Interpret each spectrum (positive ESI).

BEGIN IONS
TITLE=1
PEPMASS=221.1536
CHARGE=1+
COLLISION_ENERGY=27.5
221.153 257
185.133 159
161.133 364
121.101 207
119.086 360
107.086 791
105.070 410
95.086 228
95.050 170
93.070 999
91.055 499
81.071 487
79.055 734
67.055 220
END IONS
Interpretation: Ion formula C14H21O2+; adduct and structure open. (p = 1.00).
Fragment ions: 221.153 precursor; 185.133 C14H17+; 161.133 C12H17+; 121.101 C9H13+; 119.086 C9H11+; 107.086 C8H11+; 105.070 C8H9+; 95.086 C7H11+; 95.050 C6H7O+; 93.070 C7H9+; 91.055 C7H7+; 81.071 C6H9+; 79.055 C6H7+; 67.055 C5H7+

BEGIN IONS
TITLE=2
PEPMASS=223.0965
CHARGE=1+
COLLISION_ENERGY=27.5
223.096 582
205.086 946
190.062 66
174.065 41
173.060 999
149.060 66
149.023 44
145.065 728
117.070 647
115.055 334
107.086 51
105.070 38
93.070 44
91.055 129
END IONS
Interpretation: C12H15O4+; most likely C12H14O4 as [M+H]+. No structure assigned. (p = 0.86).
Fragment ions: 223.096 precursor; 205.086 C12H13O3+; 173.060 C11H9O2+; 149.060 C9H9O2+; 149.023 C8H5O3+; 145.065 C10H9O+; 117.070 C9H9+; 115.055 C9H7+; 107.086 C8H11+; 93.070 C7H9+; 91.055 C7H7+

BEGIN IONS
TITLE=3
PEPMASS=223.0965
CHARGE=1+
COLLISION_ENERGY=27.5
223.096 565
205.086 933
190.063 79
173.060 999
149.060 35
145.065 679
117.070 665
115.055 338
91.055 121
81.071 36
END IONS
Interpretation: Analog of Sinapic acid (COc1cc(C=CC(=O)O)cc(OC)c1O); mass difference -1.9793, +CH2 -O. Likely C12H14O4, observed as [M+H]+. The link is tentative.
Fragment ions: 223.096 precursor; 205.086 C12H13O3+; 173.060 C11H9O2+; 145.065 C10H9O+; 117.070 C9H9+; 115.055 C9H7+

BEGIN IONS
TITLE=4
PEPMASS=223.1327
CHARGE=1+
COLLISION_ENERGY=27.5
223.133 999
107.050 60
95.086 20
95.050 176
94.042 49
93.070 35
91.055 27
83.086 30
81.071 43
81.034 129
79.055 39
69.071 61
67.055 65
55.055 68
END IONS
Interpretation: Ion formula C13H19O3+; adduct and structure open. (p = 0.99).
Fragment ions: 223.133 precursor; 107.050 C7H7O+; 95.086 C7H11+; 95.050 C6H7O+; 94.042 C6H6O+•; 93.070 C7H9+; 91.055 C7H7+; 83.086 C6H11+; 81.071 C6H9+; 81.034 C5H5O+; 79.055 C6H7+; 69.071 C5H9+; 67.055 C5H7+; 55.055 C4H7+

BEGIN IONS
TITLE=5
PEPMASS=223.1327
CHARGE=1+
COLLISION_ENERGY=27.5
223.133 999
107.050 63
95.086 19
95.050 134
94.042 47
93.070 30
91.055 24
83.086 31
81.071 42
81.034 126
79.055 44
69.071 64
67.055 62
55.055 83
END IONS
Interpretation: Ion formula C13H19O3+; adduct and structure open. (p = 0.99).
Fragment ions: 223.133 precursor; 107.050 C7H7O+; 95.086 C7H11+; 95.050 C6H7O+; 94.042 C6H6O+•; 93.070 C7H9+; 91.055 C7H7+; 83.086 C6H11+; 81.071 C6H9+; 81.034 C5H5O+; 79.055 C6H7+; 69.071 C5H9+; 67.055 C5H7+; 55.055 C4H7+

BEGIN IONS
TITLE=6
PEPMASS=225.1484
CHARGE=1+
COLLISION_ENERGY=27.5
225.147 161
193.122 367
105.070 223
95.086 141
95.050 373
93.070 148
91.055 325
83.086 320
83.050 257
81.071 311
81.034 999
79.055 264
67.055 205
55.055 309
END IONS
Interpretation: C13H21O3+; most likely C13H20O3 as [M+H]+. No structure assigned. (p = 0.96).
Fragment ions: 225.147 precursor; 193.122 C12H17O2+; 105.070 C8H9+; 95.086 C7H11+; 95.050 C6H7O+; 93.070 C7H9+; 91.055 C7H7+; 83.086 C6H11+; 83.050 C5H7O+; 81.071 C6H9+; 81.034 C5H5O+; 79.055 C6H7+; 67.055 C5H7+; 55.055 C4H7+
Structure candidates for C13H20O3 [M+H]+, most likely first: methyl 8-(furan-2-yl)octanoate, COC(=O)CCCCCCCc1ccco1, p=0.35; not listed, p=0.65

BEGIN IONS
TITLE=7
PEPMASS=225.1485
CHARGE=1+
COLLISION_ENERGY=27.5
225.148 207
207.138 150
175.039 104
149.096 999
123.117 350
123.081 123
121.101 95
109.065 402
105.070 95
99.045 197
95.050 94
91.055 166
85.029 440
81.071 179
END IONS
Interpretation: Ion formula C13H21O3+; adduct and structure open. (p = 1.00).
Fragment ions: 225.148 precursor; 207.138 C13H19O2+; 149.096 C10H13O+; 123.117 C9H15+; 123.081 C8H11O+; 121.101 C9H13+; 109.065 C7H9O+; 105.070 C8H9+; 99.045 C5H7O2+; 95.050 C6H7O+; 91.055 C7H7+; 85.029 C4H5O2+; 81.071 C6H9+

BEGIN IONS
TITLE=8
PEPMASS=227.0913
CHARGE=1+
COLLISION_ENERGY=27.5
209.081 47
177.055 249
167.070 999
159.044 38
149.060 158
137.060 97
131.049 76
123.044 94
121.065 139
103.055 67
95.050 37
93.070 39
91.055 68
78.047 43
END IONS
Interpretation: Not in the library, but it fragments like chlamydospordiol (COc1cc(=O)oc(C(C)C(C)O)c1CO) offset by -2.0157 = -H2. Formula C11H14O5, [M+H]+. The link is tentative.
Fragment ions: 209.081 C11H13O4+; 177.055 C10H9O3+; 167.070 C9H11O3+; 159.044 C10H7O2+; 149.060 C9H9O2+; 137.060 C8H9O2+; 131.049 C9H7O+; 123.044 C7H7O2+; 121.065 C8H9O+; 103.055 C8H7+; 95.050 C6H7O+; 91.055 C7H7+

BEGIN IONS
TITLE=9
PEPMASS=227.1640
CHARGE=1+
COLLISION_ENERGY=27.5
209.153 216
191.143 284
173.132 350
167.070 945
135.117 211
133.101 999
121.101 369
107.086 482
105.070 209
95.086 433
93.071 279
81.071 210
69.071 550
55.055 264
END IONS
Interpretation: C13H23O3+; most likely C13H22O3 as [M+H]+. No structure assigned. (p = 0.94).
Fragment ions: 209.153 C13H21O2+; 191.143 C13H19O+; 173.132 C13H17+; 135.117 C10H15+; 133.101 C10H13+; 121.101 C9H13+; 107.086 C8H11+; 105.070 C8H9+; 95.086 C7H11+; 93.071 C7H9+; 81.071 C6H9+; 69.071 C5H9+; 55.055 C4H7+

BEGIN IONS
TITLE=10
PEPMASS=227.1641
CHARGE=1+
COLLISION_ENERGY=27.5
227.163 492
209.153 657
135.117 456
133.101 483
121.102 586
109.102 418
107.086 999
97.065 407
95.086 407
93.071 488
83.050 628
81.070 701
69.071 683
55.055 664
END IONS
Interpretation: C13H23O3+; most likely C13H22O3 as [M+H]+. No structure assigned. (p = 0.91).
Fragment ions: 227.163 precursor; 209.153 C13H21O2+; 135.117 C10H15+; 133.101 C10H13+; 121.102 C9H13+; 109.102 C8H13+; 107.086 C8H11+; 97.065 C6H9O+; 95.086 C7H11+; 93.071 C7H9+; 83.050 C5H7O+; 81.070 C6H9+; 69.071 C5H9+; 55.055 C4H7+

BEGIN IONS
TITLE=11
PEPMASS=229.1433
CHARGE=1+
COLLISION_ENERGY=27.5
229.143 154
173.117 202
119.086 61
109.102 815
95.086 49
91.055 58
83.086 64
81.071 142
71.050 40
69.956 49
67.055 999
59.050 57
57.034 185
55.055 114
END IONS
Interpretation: C12H21O4+; most likely C12H20O4 as [M+H]+. No structure assigned. (p = 0.95).
Fragment ions: 229.143 precursor; 173.117 C9H17O3+; 119.086 C9H11+; 109.102 C8H13+; 95.086 C7H11+; 91.055 C7H7+; 83.086 C6H11+; 81.071 C6H9+; 71.050 C4H7O+; 67.055 C5H7+; 59.050 C3H7O+; 57.034 C3H5O+; 55.055 C4H7+

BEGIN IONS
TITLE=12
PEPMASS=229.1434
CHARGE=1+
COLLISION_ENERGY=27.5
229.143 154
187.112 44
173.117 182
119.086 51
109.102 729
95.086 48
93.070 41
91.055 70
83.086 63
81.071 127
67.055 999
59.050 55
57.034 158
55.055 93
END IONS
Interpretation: C12H21O4+; most likely C12H20O4 as [M+H]+. No structure assigned. (p = 0.94).
Fragment ions: 229.143 precursor; 173.117 C9H17O3+; 119.086 C9H11+; 109.102 C8H13+; 95.086 C7H11+; 93.070 C7H9+; 91.055 C7H7+; 83.086 C6H11+; 81.071 C6H9+; 67.055 C5H7+; 59.050 C3H7O+; 57.034 C3H5O+; 55.055 C4H7+

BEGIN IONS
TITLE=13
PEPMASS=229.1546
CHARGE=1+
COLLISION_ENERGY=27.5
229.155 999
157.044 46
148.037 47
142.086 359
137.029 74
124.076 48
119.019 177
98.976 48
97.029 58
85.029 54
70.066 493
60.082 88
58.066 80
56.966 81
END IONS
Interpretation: Ion formula C11H21N2O3+; adduct and structure open. Likely class: Carboxylic acids and derivatives. (p = 1.00).
Fragment ions: 229.155 precursor; 142.086 C7H12NO2+; 124.076 C7H10NO+; 97.029 C5H5O2+; 85.029 C4H5O2+; 70.066 C4H8N+; 60.082 C3H10N+; 58.066 C3H8N+
Structure candidates for C11H20N2O3 [M]+, most likely first: Tmap, CC(C(=O)N1CCCC1C(=O)[O-])[N+](C)(C)C, p=0.30; not listed, p=0.70

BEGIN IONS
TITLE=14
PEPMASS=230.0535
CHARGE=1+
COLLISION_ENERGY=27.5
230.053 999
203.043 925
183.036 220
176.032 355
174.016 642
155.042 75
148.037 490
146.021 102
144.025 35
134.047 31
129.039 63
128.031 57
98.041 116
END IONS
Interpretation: Putatively Flonicamid (C9H6F3N3O, [M+H]+): N#CCNC(=O)c1cnccc1C(F)(F)F.
Fragment ions: 230.053 precursor; 203.043 C8H6F3N2O+; 183.036 C8H5F2N2O+; 176.032 C7H5F3NO+ (piece *C(=O)c1cnccc1C(F)(F)F); 174.016 C7H3F3NO+ (piece *C(=O)c1cnccc1C(F)(F)F); 155.042 C7H5F2N2+; 148.037 C6H5F3N+ (piece *c1cnccc1C(F)(F)F); 146.021 C6H3F3N+ (piece *c1cnccc1C(F)(F)F); 128.031 C6H4F2N+

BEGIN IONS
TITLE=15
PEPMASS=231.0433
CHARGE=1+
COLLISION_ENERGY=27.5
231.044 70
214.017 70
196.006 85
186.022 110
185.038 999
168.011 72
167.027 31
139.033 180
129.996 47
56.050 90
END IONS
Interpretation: C8H11N2O4S+; most likely C8H10N2O4S as [M+H]+. No structure assigned. Likely class: Carboxylic acids and derivatives. (p = 1.00).
Fragment ions: 231.044 precursor; 214.017 C8H8NO4S+; 196.006 C8H6NO3S+; 186.022 C7H8NO3S+; 185.038 C7H9N2O2S+; 168.011 C7H6NO2S+; 139.033 C6H7N2S+; 129.996 C4H4NO2S+; 56.050 C3H6N+
Structure candidates for C8H10N2O4S [M+H]+, most likely first: 2-(3-amino-3-carboxypropyl)-1,3-thiazole-4-carboxylic acid, NC(CCc1nc(C(=O)O)cs1)C(=O)O, p=0.44; not listed, p=0.56

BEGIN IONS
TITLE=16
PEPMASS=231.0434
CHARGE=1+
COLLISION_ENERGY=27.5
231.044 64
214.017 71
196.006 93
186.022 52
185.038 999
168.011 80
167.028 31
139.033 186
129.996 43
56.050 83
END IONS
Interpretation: C8H11N2O4S+; most likely C8H10N2O4S as [M+H]+. No structure assigned. Likely class: Carboxylic acids and derivatives. (p = 1.00).
Fragment ions: 231.044 precursor; 214.017 C8H8NO4S+; 196.006 C8H6NO3S+; 186.022 C7H8NO3S+; 185.038 C7H9N2O2S+; 168.011 C7H6NO2S+; 139.033 C6H7N2S+; 129.996 C4H4NO2S+; 56.050 C3H6N+
Structure candidates for C8H10N2O4S [M+H]+, most likely first: 2-(3-amino-3-carboxypropyl)-1,3-thiazole-4-carboxylic acid, NC(CCc1nc(C(=O)O)cs1)C(=O)O, p=0.44; not listed, p=0.56

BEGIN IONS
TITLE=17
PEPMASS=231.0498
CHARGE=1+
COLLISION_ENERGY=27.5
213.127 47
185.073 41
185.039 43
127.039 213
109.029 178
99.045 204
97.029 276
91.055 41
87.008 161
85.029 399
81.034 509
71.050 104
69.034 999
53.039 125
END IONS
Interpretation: Ion formula C9H11O7+; adduct and structure open. (p = 0.99).
Fragment ions: 127.039 C6H7O3+; 109.029 C6H5O2+; 99.045 C5H7O2+; 97.029 C5H5O2+; 91.055 C7H7+; 87.008 C3H3O3+; 85.029 C4H5O2+; 81.034 C5H5O+; 71.050 C4H7O+; 69.034 C4H5O+; 53.039 C4H5+
Structure candidates, most likely first: O=C(O)CC(=O)OCC1OC(O)C(O)C(O)C1O as [M+H-2H2O]+, p=0.44; O=C1CC(=O)OC2C(O)C(O)OC(CO1)C2O as [M+H-H2O]+, p=0.05; not listed, p=0.51

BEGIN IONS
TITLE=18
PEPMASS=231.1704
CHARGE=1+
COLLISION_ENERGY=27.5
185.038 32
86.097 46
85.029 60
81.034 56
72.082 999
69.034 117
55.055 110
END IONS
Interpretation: C11H23N2O3+; most likely C11H22N2O3 as [M+H]+. No structure assigned. Likely class: Carboxylic acids and derivatives. (p = 0.95).
Fragment ions: 86.097 C5H12N+; 85.029 C4H5O2+; 81.034 C5H5O+; 72.082 C4H10N+; 69.034 C4H5O+; 55.055 C4H7+
Structure candidates for C11H22N2O3 [M+H]+, most likely first: Valylleucine, CC(C)CC(NC(=O)C(N)C(C)C)C(=O)O, p=0.08; ValylIsoleucine, CCC(C)C(NC(=O)C(N)C(C)C)C(=O)O, p=0.05; not listed, p=0.87

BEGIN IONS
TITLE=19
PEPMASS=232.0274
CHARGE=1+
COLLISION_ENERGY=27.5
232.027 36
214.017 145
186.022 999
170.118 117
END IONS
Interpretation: C8H10NO5S+; most likely C8H9NO5S as [M+H]+. No structure assigned. Likely class: Carboxylic acids and derivatives. (p = 0.93).
Fragment ions: 232.027 precursor; 214.017 C8H8NO4S+; 186.022 C7H8NO3S+
Structure candidates for C8H9NO5S [M+H]+, most likely first: O=C(O)C1CSC2(C(=O)O)CCC(=O)N12, p=0.38; not listed, p=0.62

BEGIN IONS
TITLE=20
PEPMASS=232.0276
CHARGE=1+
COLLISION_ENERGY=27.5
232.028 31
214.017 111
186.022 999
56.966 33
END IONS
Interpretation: C8H10NO5S+; most likely C8H9NO5S as [M+H]+. No structure assigned. Likely class: Carboxylic acids and derivatives. (p = 0.93).
Fragment ions: 232.028 precursor; 214.017 C8H8NO4S+; 186.022 C7H8NO3S+
Structure candidates for C8H9NO5S [M+H]+, most likely first: O=C(O)C1CSC2(C(=O)O)CCC(=O)N12, p=0.38; not listed, p=0.62

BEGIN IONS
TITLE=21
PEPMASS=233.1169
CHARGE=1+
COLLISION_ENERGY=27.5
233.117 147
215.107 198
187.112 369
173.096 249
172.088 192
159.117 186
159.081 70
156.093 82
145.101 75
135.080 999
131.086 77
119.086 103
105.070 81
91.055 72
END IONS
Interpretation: Ion formula C14H17O3+; adduct and structure open. (p = 1.00).
Fragment ions: 233.117 precursor; 215.107 C14H15O2+; 187.112 C13H15O+; 173.096 C12H13O+; 172.088 C12H12O+•; 159.117 C12H15+; 159.081 C11H11O+; 145.101 C11H13+; 135.080 C9H11O+; 131.086 C10H11+; 119.086 C9H11+; 105.070 C8H9+; 91.055 C7H7+

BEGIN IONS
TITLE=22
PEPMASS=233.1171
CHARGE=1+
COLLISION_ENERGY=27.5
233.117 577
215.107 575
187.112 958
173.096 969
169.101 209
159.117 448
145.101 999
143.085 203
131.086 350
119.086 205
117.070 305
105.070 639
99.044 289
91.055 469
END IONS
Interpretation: Ion formula C14H17O3+; adduct and structure open. (p = 1.00).
Fragment ions: 233.117 precursor; 215.107 C14H15O2+; 187.112 C13H15O+; 173.096 C12H13O+; 169.101 C13H13+; 159.117 C12H15+; 145.101 C11H13+; 143.085 C11H11+; 131.086 C10H11+; 119.086 C9H11+; 117.070 C9H9+; 105.070 C8H9+; 99.044 C5H7O2+; 91.055 C7H7+

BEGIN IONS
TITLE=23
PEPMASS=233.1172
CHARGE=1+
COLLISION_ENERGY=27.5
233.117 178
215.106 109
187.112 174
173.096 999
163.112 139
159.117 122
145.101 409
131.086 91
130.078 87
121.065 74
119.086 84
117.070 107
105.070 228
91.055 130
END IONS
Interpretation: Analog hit: Leucodin | CC1=C2C(=O)CC(C)=C2C2OC(=O)C(C)C2CC1 | [M+H]+ | delta -14.0157 | -CH2. Formula C14H16O3, [M+H]+. Reads as one CH2 fewer (demethylated form or lower homolog). The link is tentative.
Fragment ions: 233.117 precursor; 215.106 C14H15O2+; 187.112 C13H15O+; 173.096 C12H13O+; 163.112 C11H15O+; 159.117 C12H15+; 145.101 C11H13+; 131.086 C10H11+; 121.065 C8H9O+; 119.086 C9H11+; 117.070 C9H9+; 105.070 C8H9+; 91.055 C7H7+

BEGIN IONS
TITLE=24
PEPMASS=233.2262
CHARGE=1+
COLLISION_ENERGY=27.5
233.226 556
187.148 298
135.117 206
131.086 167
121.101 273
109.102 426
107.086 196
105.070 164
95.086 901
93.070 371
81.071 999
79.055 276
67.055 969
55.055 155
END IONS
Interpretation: Ion formula C17H29+; adduct and structure open. (p = 1.00).
Fragment ions: 233.226 precursor; 135.117 C10H15+; 121.101 C9H13+; 109.102 C8H13+; 107.086 C8H11+; 105.070 C8H9+; 95.086 C7H11+; 93.070 C7H9+; 81.071 C6H9+; 79.055 C6H7+; 67.055 C5H7+; 55.055 C4H7+
Structure candidates for C17H30O [M+H-H2O]+, most likely first: heptadeca-7,9,12-trien-6-ol, CCCCC=CCC=CC=CC(O)CCCCC, p=0.11; C=CCCCCCC(O)C=CC=CCCCCC (in silico), p=0.04; not listed, p=0.85

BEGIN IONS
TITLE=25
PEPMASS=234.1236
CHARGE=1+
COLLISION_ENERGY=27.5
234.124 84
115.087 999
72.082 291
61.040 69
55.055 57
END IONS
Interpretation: C12H16N3O2+; most likely C12H15N3O2 as [M+H]+. No structure assigned. Likely class: Benzene and substituted derivatives. (p = 0.92).
Fragment ions: 234.124 precursor; 115.087 C5H11N2O+; 72.082 C4H10N+; 55.055 C4H7+
Structure candidates for C12H15N3O2 [M+H]+, most likely first: 3,5-dimethyl-2-oxo-N-phenylimidazolidine-1-carboxamide, CC1CN(C)C(=O)N1C(=O)Nc1ccccc1, p=0.43; 3,4-dimethyl-2-oxo-N-phenylimidazolidine-1-carboxamide, CC1CN(C(=O)Nc2ccccc2)C(=O)N1C, p=0.15; not listed, p=0.42

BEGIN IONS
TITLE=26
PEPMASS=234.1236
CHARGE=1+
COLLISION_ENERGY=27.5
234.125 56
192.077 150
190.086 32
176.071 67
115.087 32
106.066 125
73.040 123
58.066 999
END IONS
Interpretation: C12H16N3O2+; most likely C12H15N3O2 as [M+H]+. No structure assigned. (p = 0.94).
Fragment ions: 234.125 precursor; 192.077 C9H10N3O2+; 176.071 C10H10NO2+; 106.066 C7H8N+; 73.040 C2H5N2O+; 58.066 C3H8N+

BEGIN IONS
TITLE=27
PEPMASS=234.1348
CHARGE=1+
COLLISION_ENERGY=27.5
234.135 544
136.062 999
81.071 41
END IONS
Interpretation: Ion formula C11H16N5O+; adduct and structure open. Likely class: Imidazopyrimidines. (p = 0.99).
Fragment ions: 234.135 precursor; 136.062 C5H6N5+; 81.071 C6H9+

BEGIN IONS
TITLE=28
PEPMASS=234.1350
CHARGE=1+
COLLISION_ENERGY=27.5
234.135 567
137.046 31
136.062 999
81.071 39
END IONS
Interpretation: Ion formula C11H16N5O+; adduct and structure open. Likely class: Imidazopyrimidines. (p = 0.99).
Fragment ions: 234.135 precursor; 136.062 C5H6N5+

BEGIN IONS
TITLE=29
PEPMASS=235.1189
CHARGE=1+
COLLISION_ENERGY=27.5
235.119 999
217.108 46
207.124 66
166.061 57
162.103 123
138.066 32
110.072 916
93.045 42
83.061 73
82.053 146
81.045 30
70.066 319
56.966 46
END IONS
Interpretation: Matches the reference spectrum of Cyclo(his-pro). Formula C11H14N4O2, ion [M+H]+, structure O=C1NC(Cc2cnc[nH]2)C(=O)N2CCCC12. Class: Organic acids and derivatives > Carboxylic acids and derivatives.
Fragment ions: 235.119 precursor; 217.108 C11H13N4O+; 207.124 C10H15N4O+; 166.061 C7H8N3O2+; 162.103 C9H12N3+; 138.066 C6H8N3O+; 110.072 C5H8N3+; 93.045 C5H5N2+; 83.061 C4H7N2+; 81.045 C4H5N2+; 70.066 C4H8N+

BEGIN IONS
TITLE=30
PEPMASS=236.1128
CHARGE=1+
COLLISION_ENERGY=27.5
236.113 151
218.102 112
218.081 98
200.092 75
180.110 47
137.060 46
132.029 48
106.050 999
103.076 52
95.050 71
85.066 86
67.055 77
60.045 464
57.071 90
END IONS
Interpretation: C9H18NO6+; most likely C9H17NO6 as [M+H]+. No structure assigned. (p = 0.98).
Fragment ions: 236.113 precursor; 218.102 C9H16NO5+; 200.092 C9H14NO4+; 137.060 C8H9O2+; 132.029 C4H6NO4+; 106.050 C3H8NO3+; 103.076 C5H11O2+; 95.050 C6H7O+; 85.066 C5H9O+; 67.055 C5H7+; 60.045 C2H6NO+; 57.071 C4H9+
Structure candidates for C9H17NO6 [M+H]+, most likely first: CC(C)(CO)C(O)C(=O)NCC(O)C(=O)O (in silico), p=0.09; CC(C)(CO)C(O)C(=O)NC(CO)C(=O)O (in silico), p=0.03; not listed, p=0.88

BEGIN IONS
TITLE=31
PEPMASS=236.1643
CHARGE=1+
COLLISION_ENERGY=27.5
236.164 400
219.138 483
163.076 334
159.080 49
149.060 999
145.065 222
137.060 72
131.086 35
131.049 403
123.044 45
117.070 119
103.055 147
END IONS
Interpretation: Ion formula C14H22NO2+; adduct and structure open. Likely class: Tetrahydroisoquinolines. (p = 1.00).
Fragment ions: 236.164 precursor; 219.138 C14H19O2+; 163.076 C10H11O2+; 159.080 C11H11O+; 149.060 C9H9O2+; 137.060 C8H9O2+; 123.044 C7H7O2+; 117.070 C9H9+; 103.055 C8H7+

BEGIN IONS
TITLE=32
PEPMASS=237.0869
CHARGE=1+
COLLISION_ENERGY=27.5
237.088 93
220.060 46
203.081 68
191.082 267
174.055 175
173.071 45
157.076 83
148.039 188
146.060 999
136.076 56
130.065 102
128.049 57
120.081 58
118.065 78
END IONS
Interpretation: C11H13N2O4+; most likely C11H12N2O4 as [M+H]+. No structure assigned. (p = 0.93).
Fragment ions: 237.088 precursor; 220.060 C11H10NO4+; 191.082 C10H11N2O2+; 174.055 C10H8NO2+; 173.071 C10H9N2O+; 157.076 C10H9N2+; 148.039 C8H6NO2+; 146.060 C9H8NO+; 136.076 C8H10NO+; 130.065 C9H8N+; 128.049 C9H6N+; 120.081 C8H10N+; 118.065 C8H8N+
Structure candidates for C11H12N2O4 [M+H]+, most likely first: O=C(O)C1CC2(OO)c3ccccc3NC2N1, p=0.21; NC(CC12OOC1Nc1ccccc12)C(=O)O, p=0.11; Formylkynurenine, NC(CC(=O)c1ccccc1NC=O)C(=O)O, p=0.08; O=C(O)C1CC2c3ccccc3N(O)C2(O)N1, p=0.07; 2-amino-3-[(3S)-3-hydroperoxyindol-3-yl]propanoic acid, NC(CC1(OO)C=Nc2ccccc21)C(=O)O, p=0.06; not listed, p=0.47

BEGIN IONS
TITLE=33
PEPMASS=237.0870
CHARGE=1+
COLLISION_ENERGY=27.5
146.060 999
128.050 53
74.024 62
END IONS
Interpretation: Ion formula C11H13N2O4+; adduct and structure open. (p = 0.99).
Fragment ions: 146.060 C9H8NO+; 128.050 C9H6N+; 74.024 C2H4NO2+
Structure candidates for C11H12N2O4 [M+H]+, most likely first: 3-(3-hydroxy-2-oxo-2,3-dihydro-1H-indol-3-yl)-alanine, NC(CC1(O)C(=O)Nc2ccccc21)C(=O)O, p=0.34; O=C(O)C(Cc1c[nH]c2ccc(O)cc12)NO, p=0.06; Formylkynurenine, NC(CC(=O)c1ccccc1NC=O)C(=O)O, p=0.04; not listed, p=0.56

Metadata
Species named by the depositors: Artocarpus heterophyllus
MS platform: Q Exactive
Study: Reference metabolome of Artocarpus heterophyllus, several tissues, redundant spectra removed
